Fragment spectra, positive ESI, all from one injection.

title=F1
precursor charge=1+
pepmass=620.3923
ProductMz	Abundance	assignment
185.0778	3
184.0731	100	C5H15NO4P+
86.0964	3
END
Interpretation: Composition C31H59NO9P+; not identified further. Class: Glycerophospholipids. (p = 0.99). It comes off at 3.1 min. Collision energy 30.

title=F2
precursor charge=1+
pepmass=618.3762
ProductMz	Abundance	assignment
618.3766	4	C31H57NO9P+ precursor
494.7169	3
184.0733	100	C5H15NO4P+
184.0524	4
END
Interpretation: Composition C31H57NO9P+; not identified further. Another ion of the same compound would help confirm this. (p = 0.90). It comes off at 3.1 min. Collision energy 30.

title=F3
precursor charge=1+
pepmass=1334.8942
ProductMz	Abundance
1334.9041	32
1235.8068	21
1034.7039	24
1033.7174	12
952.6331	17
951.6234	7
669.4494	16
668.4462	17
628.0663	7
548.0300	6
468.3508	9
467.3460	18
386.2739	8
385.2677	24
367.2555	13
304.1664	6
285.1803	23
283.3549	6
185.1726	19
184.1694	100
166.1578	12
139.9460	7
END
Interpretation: Not annotated. It comes off at 3.1 min. Collision energy 30.

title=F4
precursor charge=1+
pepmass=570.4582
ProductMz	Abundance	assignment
371.2278	14	C16H35O9+
255.8519	9
177.1129	21
133.0855	73	C6H13O3+
89.0596	100	C4H9O2+
85.1011	22	C6H13+
71.0853	15	C5H11+
END
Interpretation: C29H64NO9+; most likely C29H60O9 as [M+NH4]+. No structure assigned. Class: Organooxygen compounds. (p = 0.93). It comes off at 3.1 min. Collision energy 30.
Structure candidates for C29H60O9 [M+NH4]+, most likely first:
CCCCCCCCCCCC(C)OCCOCCOCCOCCOCCOCCOCCOCCO: 26%
CCCCCCCCCCCCCOCCOCCOCCOCCOCCOCCOCCOCCO: 14%
CCCCCCCCCCC(CC)OCCOCCOCCOCCOCCOCCOCCOCCO (in silico): 4%
CCCCCCC(CCCCCC)OCCOCCOCCOCCOCCOCCOCCOCCO (in silico): 3%
something else: 53%

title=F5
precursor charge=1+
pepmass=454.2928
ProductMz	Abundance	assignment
351.6610	3
314.2780	5
313.2736	100	C19H37O3+
139.0834	4
97.1005	4
88.1122	5	C5H14N+
85.1014	5	C6H13+
69.8925	4
50.9695	3
END
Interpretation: [M+H]+ of LPE 16:0, C21H44NO7P (rule-based lipid annotation). Branching and the place of the chain on the backbone are not determined. It comes off at 3.1 min. Collision energy 30.

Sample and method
Instrument: Thermo Orbitrap ID-X Tribrid
Sample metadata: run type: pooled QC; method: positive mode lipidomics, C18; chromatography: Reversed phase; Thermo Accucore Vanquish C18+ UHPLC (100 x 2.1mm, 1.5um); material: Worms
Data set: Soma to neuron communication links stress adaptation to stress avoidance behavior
